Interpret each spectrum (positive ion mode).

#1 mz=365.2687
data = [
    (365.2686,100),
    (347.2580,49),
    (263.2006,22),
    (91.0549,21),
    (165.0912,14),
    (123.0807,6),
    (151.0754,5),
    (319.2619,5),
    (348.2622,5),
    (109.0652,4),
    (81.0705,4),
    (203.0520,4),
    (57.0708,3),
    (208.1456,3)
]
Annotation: The ion is C22H37O4+. Estimated probability 0.99. Collision energy 27.5.
Annotated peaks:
- 57.0708 = C4H9+
- 81.0705 = C6H9+
- 91.0549 = C7H7+
- 109.0652 = C7H9O+
- 123.0807 = C8H11O+
- 151.0754 = C9H11O2+
- 165.0912 = C10H13O2+
- 263.2006 = C17H27O2+
- 347.2580 = C22H35O3+
- 365.2686 = C22H37O4+ (precursor)

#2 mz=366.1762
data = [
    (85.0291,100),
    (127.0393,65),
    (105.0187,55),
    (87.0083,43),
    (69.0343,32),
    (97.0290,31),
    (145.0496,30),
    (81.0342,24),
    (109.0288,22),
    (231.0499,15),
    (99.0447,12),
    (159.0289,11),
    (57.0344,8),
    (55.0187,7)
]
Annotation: Likely formula C15H24O9 ([M+NH4]+, ion C15H28NO9+). Estimated probability 0.99. Collision energy 27.5.
Candidates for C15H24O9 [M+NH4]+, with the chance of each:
- CCC=CCCOC1OC(COC(=O)CC(=O)O)C(O)C(O)C1O 0.43
- something else 0.57
Annotated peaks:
- 55.0187 = C3H3O+
- 57.0344 = C3H5O+
- 69.0343 = C4H5O+
- 81.0342 = C5H5O+
- 85.0291 = C4H5O2+
- 87.0083 = C3H3O3+
- 97.0290 = C5H5O2+
- 99.0447 = C5H7O2+
- 105.0187 = C3H5O4+
- 109.0288 = C6H5O2+
- 127.0393 = C6H7O3+
- 145.0496 = C6H9O4+
- 159.0289 = C6H7O5+

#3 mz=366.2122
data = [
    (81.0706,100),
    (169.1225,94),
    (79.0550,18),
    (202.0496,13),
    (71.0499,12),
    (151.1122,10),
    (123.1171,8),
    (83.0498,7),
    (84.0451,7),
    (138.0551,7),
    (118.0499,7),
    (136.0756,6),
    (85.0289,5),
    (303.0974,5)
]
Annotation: Likely formula C16H28O8 ([M+NH4]+, ion C16H32NO8+). Estimated probability 0.95. Collision energy 27.5.
Annotated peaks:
- 71.0499 = C4H7O+
- 79.0550 = C6H7+
- 81.0706 = C6H9+
- 83.0498 = C5H7O+
- 85.0289 = C4H5O2+
- 123.1171 = C9H15+
- 151.1122 = C10H15O+
- 169.1225 = C10H17O2+

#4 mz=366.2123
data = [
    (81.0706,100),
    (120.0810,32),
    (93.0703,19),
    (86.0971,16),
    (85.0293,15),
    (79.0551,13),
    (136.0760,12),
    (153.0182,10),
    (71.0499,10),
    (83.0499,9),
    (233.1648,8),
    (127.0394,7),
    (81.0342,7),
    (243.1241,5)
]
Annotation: The ion is C16H32NO8+. Estimated probability 0.99. Collision energy 27.5.
Annotated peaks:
- 71.0499 = C4H7O+
- 79.0551 = C6H7+
- 81.0342 = C5H5O+
- 81.0706 = C6H9+
- 83.0499 = C5H7O+
- 85.0293 = C4H5O2+
- 93.0703 = C7H9+
- 127.0394 = C6H7O3+
- 153.0182 = C7H5O4+

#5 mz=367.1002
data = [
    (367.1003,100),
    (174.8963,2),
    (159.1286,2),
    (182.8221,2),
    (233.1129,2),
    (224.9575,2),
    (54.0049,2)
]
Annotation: No annotation. Collision energy 27.5.

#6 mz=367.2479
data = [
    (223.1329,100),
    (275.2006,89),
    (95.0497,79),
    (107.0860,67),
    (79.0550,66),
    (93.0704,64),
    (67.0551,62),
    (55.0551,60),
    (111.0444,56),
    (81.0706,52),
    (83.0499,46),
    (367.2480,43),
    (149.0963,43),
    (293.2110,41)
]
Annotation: The ion is C21H35O5+. Estimated probability 0.99. Collision energy 27.5.
Annotated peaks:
- 55.0551 = C4H7+
- 67.0551 = C5H7+
- 79.0550 = C6H7+
- 81.0706 = C6H9+
- 83.0499 = C5H7O+
- 93.0704 = C7H9+
- 95.0497 = C6H7O+
- 107.0860 = C8H11+
- 111.0444 = C6H7O2+
- 149.0963 = C10H13O+
- 223.1329 = C13H19O3+
- 275.2006 = C18H27O2+
- 293.2110 = C18H29O3+
- 367.2480 = C21H35O5+ (precursor)

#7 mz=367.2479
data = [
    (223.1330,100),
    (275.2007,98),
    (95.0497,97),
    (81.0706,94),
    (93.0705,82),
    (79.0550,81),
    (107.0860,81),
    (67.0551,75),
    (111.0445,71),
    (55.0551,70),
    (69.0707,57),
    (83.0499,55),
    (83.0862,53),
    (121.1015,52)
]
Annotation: The ion is C21H35O5+. Estimated probability 0.99. Collision energy 27.5.
Annotated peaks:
- 55.0551 = C4H7+
- 67.0551 = C5H7+
- 69.0707 = C5H9+
- 79.0550 = C6H7+
- 81.0706 = C6H9+
- 83.0499 = C5H7O+
- 83.0862 = C6H11+
- 93.0705 = C7H9+
- 95.0497 = C6H7O+
- 107.0860 = C8H11+
- 111.0445 = C6H7O2+
- 121.1015 = C9H13+
- 223.1330 = C13H19O3+
- 275.2007 = C18H27O2+

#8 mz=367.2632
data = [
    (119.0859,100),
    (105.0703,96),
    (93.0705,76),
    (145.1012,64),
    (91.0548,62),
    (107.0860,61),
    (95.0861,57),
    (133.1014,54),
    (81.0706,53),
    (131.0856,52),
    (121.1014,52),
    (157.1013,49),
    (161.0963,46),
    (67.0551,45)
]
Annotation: The ion is C25H35O2+. Likely class: Prenol lipids. Estimated probability 0.99. Collision energy 27.5.
Candidates, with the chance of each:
- CC(C=O)=CC=CC=C(C)C=CC=C(C)C=CC1C(C)=CC(O)CC1(C)C as [M+H]+ 0.19
- CC(C=O)=CC=CC=C(C)C=CC=C(C)C=CC1(O)C(C)(C)CCCC1(C)O as [M+H-H2O]+ 0.08
- something else 0.73
Annotated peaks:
- 67.0551 = C5H7+
- 81.0706 = C6H9+
- 91.0548 = C7H7+
- 93.0705 = C7H9+
- 95.0861 = C7H11+
- 105.0703 = C8H9+
- 107.0860 = C8H11+
- 119.0859 = C9H11+
- 121.1014 = C9H13+
- 131.0856 = C10H11+
- 133.1014 = C10H13+
- 145.1012 = C11H13+
- 157.1013 = C12H13+
- 161.0963 = C11H13O+

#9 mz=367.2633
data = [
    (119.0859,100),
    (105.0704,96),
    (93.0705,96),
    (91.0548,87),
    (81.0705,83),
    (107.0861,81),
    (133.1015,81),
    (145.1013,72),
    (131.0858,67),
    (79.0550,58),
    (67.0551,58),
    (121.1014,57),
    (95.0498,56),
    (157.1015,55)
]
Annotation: The ion is C25H35O2+. Likely class: Prenol lipids. Estimated probability 0.99. Collision energy 27.5.
Candidates, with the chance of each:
- CC(C=O)=CC=CC=C(C)C=CC=C(C)C=CC1C(C)=CC(O)CC1(C)C as [M+H]+ 0.19
- CC(C=O)=CC=CC=C(C)C=CC=C(C)C=CC1(O)C(C)(C)CCCC1(C)O as [M+H-H2O]+ 0.08
- something else 0.73
Annotated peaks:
- 67.0551 = C5H7+
- 79.0550 = C6H7+
- 81.0705 = C6H9+
- 91.0548 = C7H7+
- 93.0705 = C7H9+
- 95.0498 = C6H7O+
- 105.0704 = C8H9+
- 107.0861 = C8H11+
- 119.0859 = C9H11+
- 121.1014 = C9H13+
- 131.0858 = C10H11+
- 133.1015 = C10H13+
- 145.1013 = C11H13+
- 157.1015 = C12H13+

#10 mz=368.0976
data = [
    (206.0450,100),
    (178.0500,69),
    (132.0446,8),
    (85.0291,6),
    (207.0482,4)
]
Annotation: The ion is C16H18NO9+. Estimated probability 1.00. Collision energy 27.5.
Annotated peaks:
- 85.0291 = C4H5O2+
- 132.0446 = C8H6NO+
- 178.0500 = C9H8NO3+
- 206.0450 = C10H8NO4+

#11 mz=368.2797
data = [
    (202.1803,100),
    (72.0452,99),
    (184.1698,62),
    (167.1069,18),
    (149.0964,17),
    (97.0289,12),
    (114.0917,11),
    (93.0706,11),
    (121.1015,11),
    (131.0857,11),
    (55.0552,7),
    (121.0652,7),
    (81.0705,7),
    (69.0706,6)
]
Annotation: The ion is C21H38NO4+. Estimated probability 0.99. Collision energy 27.5.
Annotated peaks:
- 55.0552 = C4H7+
- 69.0706 = C5H9+
- 72.0452 = C3H6NO+
- 81.0705 = C6H9+
- 93.0706 = C7H9+
- 97.0289 = C5H5O2+
- 114.0917 = C6H12NO+
- 121.0652 = C8H9O+
- 121.1015 = C9H13+
- 131.0857 = C10H11+
- 149.0964 = C10H13O+
- 167.1069 = C10H15O2+
- 184.1698 = C11H22NO+
- 202.1803 = C11H24NO2+

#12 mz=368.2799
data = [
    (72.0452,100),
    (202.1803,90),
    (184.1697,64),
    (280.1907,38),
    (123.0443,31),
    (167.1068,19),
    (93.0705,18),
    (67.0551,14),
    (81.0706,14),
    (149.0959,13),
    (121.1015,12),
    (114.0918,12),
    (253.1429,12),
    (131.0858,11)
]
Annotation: The ion is C21H38NO4+. Estimated probability 0.99. Collision energy 27.5.
Annotated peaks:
- 67.0551 = C5H7+
- 72.0452 = C3H6NO+
- 81.0706 = C6H9+
- 93.0705 = C7H9+
- 114.0918 = C6H12NO+
- 121.1015 = C9H13+
- 123.0443 = C7H7O2+
- 131.0858 = C10H11+
- 149.0959 = C10H13O+
- 167.1068 = C10H15O2+
- 184.1697 = C11H22NO+
- 202.1803 = C11H24NO2+
- 253.1429 = C14H21O4+
- 280.1907 = C16H26NO3+

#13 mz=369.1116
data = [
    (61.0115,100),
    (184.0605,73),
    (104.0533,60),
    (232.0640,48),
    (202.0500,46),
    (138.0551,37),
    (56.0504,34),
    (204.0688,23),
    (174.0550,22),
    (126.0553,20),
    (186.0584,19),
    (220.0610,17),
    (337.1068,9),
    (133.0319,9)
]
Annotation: Likely formula C16H20N2O6S ([M+H]+, ion C16H21N2O6S+). Likely class: Carboxylic acids and derivatives. Estimated probability 0.99. Collision energy 27.5.
Candidates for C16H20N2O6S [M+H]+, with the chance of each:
- CSCCC(NC(=O)CCC(=O)Nc1ccccc1C(=O)O)C(=O)O (in silico) 0.21
- CSCCC(NC(=O)CCC(=O)Nc1cccc(C(=O)O)c1)C(=O)O (in silico) 0.03
- something else 0.76
Annotated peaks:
- 56.0504 = C3H6N+
- 61.0115 = C2H5S+
- 104.0533 = C4H10NS+
- 126.0553 = C6H8NO2+
- 133.0319 = C5H9O2S+
- 138.0551 = C7H8NO2+
- 174.0550 = C10H8NO2+
- 184.0605 = C8H10NO4+
- 186.0584 = C8H12NO2S+
- 202.0500 = C11H8NO3+
- 204.0688 = C8H14NO3S+
- 220.0610 = C11H10NO4+
- 232.0640 = C9H14NO4S+

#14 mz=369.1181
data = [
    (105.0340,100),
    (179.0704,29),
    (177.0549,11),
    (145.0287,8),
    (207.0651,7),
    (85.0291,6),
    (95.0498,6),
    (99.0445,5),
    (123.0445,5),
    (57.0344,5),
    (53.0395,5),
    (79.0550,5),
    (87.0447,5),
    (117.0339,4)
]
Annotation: The ion is C17H21O9+. Estimated probability 0.99. Collision energy 27.5.
Annotated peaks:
- 53.0395 = C4H5+
- 57.0344 = C3H5O+
- 79.0550 = C6H7+
- 85.0291 = C4H5O2+
- 87.0447 = C4H7O2+
- 95.0498 = C6H7O+
- 99.0445 = C5H7O2+
- 105.0340 = C7H5O+
- 117.0339 = C8H5O+
- 123.0445 = C7H7O2+
- 145.0287 = C9H5O2+
- 177.0549 = C10H9O3+
- 179.0704 = C10H11O3+
- 207.0651 = C11H11O4+

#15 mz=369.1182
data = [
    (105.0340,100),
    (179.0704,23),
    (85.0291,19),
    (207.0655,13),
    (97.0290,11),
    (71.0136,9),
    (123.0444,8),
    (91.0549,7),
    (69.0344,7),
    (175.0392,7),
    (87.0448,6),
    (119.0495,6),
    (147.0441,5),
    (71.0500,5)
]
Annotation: The ion is C17H21O9+. Estimated probability 0.99. Collision energy 27.5.
Annotated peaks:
- 69.0344 = C4H5O+
- 71.0136 = C3H3O2+
- 71.0500 = C4H7O+
- 85.0291 = C4H5O2+
- 87.0448 = C4H7O2+
- 91.0549 = C7H7+
- 97.0290 = C5H5O2+
- 105.0340 = C7H5O+
- 119.0495 = C8H7O+
- 123.0444 = C7H7O2+
- 147.0441 = C9H7O2+
- 175.0392 = C10H7O3+
- 179.0704 = C10H11O3+
- 207.0655 = C11H11O4+

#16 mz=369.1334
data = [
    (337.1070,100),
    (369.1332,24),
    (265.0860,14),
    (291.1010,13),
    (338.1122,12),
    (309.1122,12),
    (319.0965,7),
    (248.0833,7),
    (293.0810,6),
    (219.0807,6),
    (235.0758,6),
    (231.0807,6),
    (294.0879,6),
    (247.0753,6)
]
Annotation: The ion is C21H21O6+. Estimated probability 1.00. Collision energy 27.5.
Annotated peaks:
- 219.0807 = C16H11O+
- 231.0807 = C17H11O+
- 235.0758 = C16H11O2+
- 247.0753 = C17H11O2+
- 265.0860 = C17H13O3+
- 291.1010 = C19H15O3+
- 293.0810 = C18H13O4+
- 309.1122 = C19H17O4+
- 319.0965 = C20H15O4+
- 337.1070 = C20H17O5+
- 369.1332 = C21H21O6+ (precursor)

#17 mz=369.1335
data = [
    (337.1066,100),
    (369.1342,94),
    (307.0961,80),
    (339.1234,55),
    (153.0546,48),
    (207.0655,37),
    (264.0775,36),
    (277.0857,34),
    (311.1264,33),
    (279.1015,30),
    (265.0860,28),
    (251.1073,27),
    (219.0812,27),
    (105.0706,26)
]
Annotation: Likely formula C21H20O6 ([M+H]+, ion C21H21O6+). Estimated probability 0.77. Collision energy 27.5.
Annotated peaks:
- 105.0706 = C8H9+
- 153.0546 = C8H9O3+
- 207.0655 = C11H11O4+
- 219.0812 = C16H11O+
- 251.1073 = C17H15O2+
- 264.0775 = C17H12O3+•
- 265.0860 = C17H13O3+
- 277.0857 = C18H13O3+
- 279.1015 = C18H15O3+
- 307.0961 = C19H15O4+
- 337.1066 = C20H17O5+
- 339.1234 = C20H19O5+
- 369.1342 = C21H21O6+ (precursor)

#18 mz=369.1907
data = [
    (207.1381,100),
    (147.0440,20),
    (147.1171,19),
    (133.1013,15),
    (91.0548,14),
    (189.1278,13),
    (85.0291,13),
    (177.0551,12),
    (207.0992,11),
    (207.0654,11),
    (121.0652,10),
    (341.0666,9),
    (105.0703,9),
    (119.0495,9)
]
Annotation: Likely formula C19H28O7 ([M+H]+, ion C19H29O7+). Estimated probability 0.92. Collision energy 27.5.
Annotated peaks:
- 85.0291 = C4H5O2+
- 91.0548 = C7H7+
- 105.0703 = C8H9+
- 119.0495 = C8H7O+
- 121.0652 = C8H9O+
- 133.1013 = C10H13+
- 147.0440 = C9H7O2+
- 147.1171 = C11H15+
- 177.0551 = C10H9O3+
- 189.1278 = C13H17O+
- 207.0654 = C11H11O4+
- 207.1381 = C13H19O2+

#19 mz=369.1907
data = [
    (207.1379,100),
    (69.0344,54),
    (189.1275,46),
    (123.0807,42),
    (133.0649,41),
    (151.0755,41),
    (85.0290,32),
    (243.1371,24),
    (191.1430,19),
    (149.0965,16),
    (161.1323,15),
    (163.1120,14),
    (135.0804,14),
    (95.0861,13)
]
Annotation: The ion is C19H29O7+. Estimated probability 0.93. Collision energy 27.5.
Annotated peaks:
- 69.0344 = C4H5O+
- 85.0290 = C4H5O2+
- 95.0861 = C7H11+
- 123.0807 = C8H11O+
- 133.0649 = C9H9O+
- 135.0804 = C9H11O+
- 149.0965 = C10H13O+
- 151.0755 = C9H11O2+
- 161.1323 = C12H17+
- 163.1120 = C11H15O+
- 189.1275 = C13H17O+
- 191.1430 = C13H19O+
- 207.1379 = C13H19O2+

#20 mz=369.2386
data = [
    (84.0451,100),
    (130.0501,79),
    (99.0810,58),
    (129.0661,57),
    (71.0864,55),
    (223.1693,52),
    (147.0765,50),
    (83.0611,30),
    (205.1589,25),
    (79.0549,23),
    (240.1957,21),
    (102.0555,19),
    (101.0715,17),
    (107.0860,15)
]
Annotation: The ion is C19H33N2O5+. Likely class: Carboxylic acids and derivatives. Estimated probability 0.99. Collision energy 27.5.
Annotated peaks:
- 71.0864 = C5H11+
- 79.0549 = C6H7+
- 83.0611 = C4H7N2+
- 84.0451 = C4H6NO+
- 99.0810 = C6H11O+
- 101.0715 = C4H9N2O+
- 102.0555 = C4H8NO2+
- 107.0860 = C8H11+
- 129.0661 = C5H9N2O2+
- 130.0501 = C5H8NO3+
- 147.0765 = C5H11N2O3+
- 205.1589 = C14H21O+
- 223.1693 = C14H23O2+
- 240.1957 = C14H26NO2+

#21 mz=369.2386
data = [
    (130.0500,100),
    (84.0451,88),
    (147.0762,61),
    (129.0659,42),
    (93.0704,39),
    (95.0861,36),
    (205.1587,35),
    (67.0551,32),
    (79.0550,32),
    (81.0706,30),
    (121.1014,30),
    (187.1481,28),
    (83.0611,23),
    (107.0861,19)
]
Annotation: The ion is C19H33N2O5+. Likely class: Carboxylic acids and derivatives. Estimated probability 0.99. Collision energy 27.5.
Annotated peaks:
- 67.0551 = C5H7+
- 79.0550 = C6H7+
- 81.0706 = C6H9+
- 83.0611 = C4H7N2+
- 84.0451 = C4H6NO+
- 93.0704 = C7H9+
- 95.0861 = C7H11+
- 107.0861 = C8H11+
- 121.1014 = C9H13+
- 129.0659 = C5H9N2O2+
- 130.0500 = C5H8NO3+
- 147.0762 = C5H11N2O3+
- 187.1481 = C14H19+
- 205.1587 = C14H21O+

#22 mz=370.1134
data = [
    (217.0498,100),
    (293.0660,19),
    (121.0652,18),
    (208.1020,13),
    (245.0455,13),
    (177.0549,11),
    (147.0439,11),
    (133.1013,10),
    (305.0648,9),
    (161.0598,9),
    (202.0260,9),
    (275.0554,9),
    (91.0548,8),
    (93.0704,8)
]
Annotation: Tentative composition C16H20NO9+. Estimated probability 0.88. Collision energy 27.5.
Annotated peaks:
- 91.0548 = C7H7+
- 93.0704 = C7H9+
- 121.0652 = C8H9O+
- 133.1013 = C10H13+
- 147.0439 = C9H7O2+
- 161.0598 = C10H9O2+
- 177.0549 = C10H9O3+
- 217.0498 = C12H9O4+
- 245.0455 = C13H9O5+
- 275.0554 = C14H11O6+
- 293.0660 = C14H13O7+

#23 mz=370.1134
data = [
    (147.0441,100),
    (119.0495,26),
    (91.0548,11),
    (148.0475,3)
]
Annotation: Tentative composition C16H20NO9+. Estimated probability 0.86. Collision energy 27.5.
Annotated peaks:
- 91.0548 = C7H7+
- 119.0495 = C8H7O+
- 147.0441 = C9H7O2+

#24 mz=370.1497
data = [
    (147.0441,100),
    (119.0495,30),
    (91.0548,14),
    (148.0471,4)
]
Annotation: The ion is C17H24NO8+. Estimated probability 0.97. Collision energy 27.5.
Annotated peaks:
- 91.0548 = C7H7+
- 119.0495 = C8H7O+
- 147.0441 = C9H7O2+

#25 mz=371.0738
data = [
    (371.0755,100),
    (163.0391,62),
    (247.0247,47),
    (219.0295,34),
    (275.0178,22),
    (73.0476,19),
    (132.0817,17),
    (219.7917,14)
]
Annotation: Unknown. Collision energy 27.5.

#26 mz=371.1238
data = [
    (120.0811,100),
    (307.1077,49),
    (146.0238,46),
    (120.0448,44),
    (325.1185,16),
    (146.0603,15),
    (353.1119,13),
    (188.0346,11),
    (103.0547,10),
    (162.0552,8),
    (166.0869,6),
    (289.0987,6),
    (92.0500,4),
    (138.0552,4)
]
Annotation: The ion is C19H19N2O6+. Likely class: Carboxylic acids and derivatives. Estimated probability 1.00. Collision energy 27.5.
Annotated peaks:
- 92.0500 = C6H6N+
- 103.0547 = C8H7+
- 120.0448 = C7H6NO+
- 120.0811 = C8H10N+
- 146.0603 = C9H8NO+
- 162.0552 = C9H8NO2+
- 166.0869 = C9H12NO2+
- 188.0346 = C10H6NO3+
- 307.1077 = C18H15N2O3+
- 325.1185 = C18H17N2O4+

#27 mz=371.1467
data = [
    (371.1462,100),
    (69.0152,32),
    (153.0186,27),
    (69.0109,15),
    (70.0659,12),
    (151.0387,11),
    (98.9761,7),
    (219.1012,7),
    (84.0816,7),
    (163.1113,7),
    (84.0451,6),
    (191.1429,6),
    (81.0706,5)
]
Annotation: No annotation. Collision energy 27.5.

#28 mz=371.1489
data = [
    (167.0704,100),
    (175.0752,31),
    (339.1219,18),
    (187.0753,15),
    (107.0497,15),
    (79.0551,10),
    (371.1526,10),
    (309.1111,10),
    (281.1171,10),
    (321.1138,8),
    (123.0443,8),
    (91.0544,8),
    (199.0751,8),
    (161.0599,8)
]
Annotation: Tentative composition C21H23O6+. Estimated probability 0.88. Collision energy 27.5.
Annotated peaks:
- 79.0551 = C6H7+
- 91.0544 = C7H7+
- 107.0497 = C7H7O+
- 123.0443 = C7H7O2+
- 161.0599 = C10H9O2+
- 167.0704 = C9H11O3+
- 175.0752 = C11H11O2+
- 187.0753 = C12H11O2+
- 199.0751 = C13H11O2+
- 281.1171 = C18H17O3+
- 371.1526 = C21H23O6+ (precursor)

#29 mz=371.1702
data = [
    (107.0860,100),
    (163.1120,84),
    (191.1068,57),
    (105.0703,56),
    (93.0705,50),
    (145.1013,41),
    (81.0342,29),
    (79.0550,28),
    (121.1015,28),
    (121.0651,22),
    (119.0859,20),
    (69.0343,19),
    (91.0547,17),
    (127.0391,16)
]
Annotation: The ion is C18H27O8+. Estimated probability 0.99. Collision energy 27.5.
Annotated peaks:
- 69.0343 = C4H5O+
- 79.0550 = C6H7+
- 81.0342 = C5H5O+
- 91.0547 = C7H7+
- 93.0705 = C7H9+
- 105.0703 = C8H9+
- 107.0860 = C8H11+
- 119.0859 = C9H11+
- 121.0651 = C8H9O+
- 121.1015 = C9H13+
- 127.0391 = C6H7O3+
- 145.1013 = C11H13+
- 163.1120 = C11H15O+
- 191.1068 = C12H15O2+

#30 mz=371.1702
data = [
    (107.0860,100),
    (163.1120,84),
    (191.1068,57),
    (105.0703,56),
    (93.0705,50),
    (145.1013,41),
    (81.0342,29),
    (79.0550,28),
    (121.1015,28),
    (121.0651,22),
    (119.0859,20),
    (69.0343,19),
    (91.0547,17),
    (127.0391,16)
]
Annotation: The ion is C18H27O8+. Estimated probability 0.99. Collision energy 27.5.
Annotated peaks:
- 69.0343 = C4H5O+
- 79.0550 = C6H7+
- 81.0342 = C5H5O+
- 91.0547 = C7H7+
- 93.0705 = C7H9+
- 105.0703 = C8H9+
- 107.0860 = C8H11+
- 119.0859 = C9H11+
- 121.0651 = C8H9O+
- 121.1015 = C9H13+
- 127.0391 = C6H7O3+
- 145.1013 = C11H13+
- 163.1120 = C11H15O+
- 191.1068 = C12H15O2+

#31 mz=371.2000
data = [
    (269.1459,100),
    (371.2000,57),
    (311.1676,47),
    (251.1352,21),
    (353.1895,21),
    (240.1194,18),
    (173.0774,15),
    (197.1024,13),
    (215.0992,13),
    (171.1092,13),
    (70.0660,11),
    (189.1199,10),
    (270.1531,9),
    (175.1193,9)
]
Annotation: No annotation. Collision energy 27.5.

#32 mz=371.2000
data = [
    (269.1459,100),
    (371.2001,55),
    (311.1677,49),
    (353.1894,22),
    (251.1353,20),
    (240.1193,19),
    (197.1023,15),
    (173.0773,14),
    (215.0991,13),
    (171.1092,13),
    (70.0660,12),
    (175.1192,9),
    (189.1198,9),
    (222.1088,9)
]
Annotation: No annotation. Collision energy 27.5.

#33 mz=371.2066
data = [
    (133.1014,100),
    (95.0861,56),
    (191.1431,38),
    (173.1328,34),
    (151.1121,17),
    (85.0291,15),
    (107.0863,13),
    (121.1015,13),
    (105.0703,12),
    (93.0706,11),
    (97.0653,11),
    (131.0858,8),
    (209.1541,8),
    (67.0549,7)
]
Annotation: Likely formula C19H30O7 ([M+H]+, ion C19H31O7+). Likely class: Prenol lipids. Estimated probability 0.84. Collision energy 27.5.
Annotated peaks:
- 67.0549 = C5H7+
- 85.0291 = C4H5O2+
- 93.0706 = C7H9+
- 95.0861 = C7H11+
- 97.0653 = C6H9O+
- 105.0703 = C8H9+
- 107.0863 = C8H11+
- 121.1015 = C9H13+
- 131.0858 = C10H11+
- 133.1014 = C10H13+
- 151.1121 = C10H15O+
- 173.1328 = C13H17+
- 191.1431 = C13H19O+
- 209.1541 = C13H21O2+

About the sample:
Species named by the depositors: Persicaria chinensis
Mass spectrometer: Q Exactive
Dataset: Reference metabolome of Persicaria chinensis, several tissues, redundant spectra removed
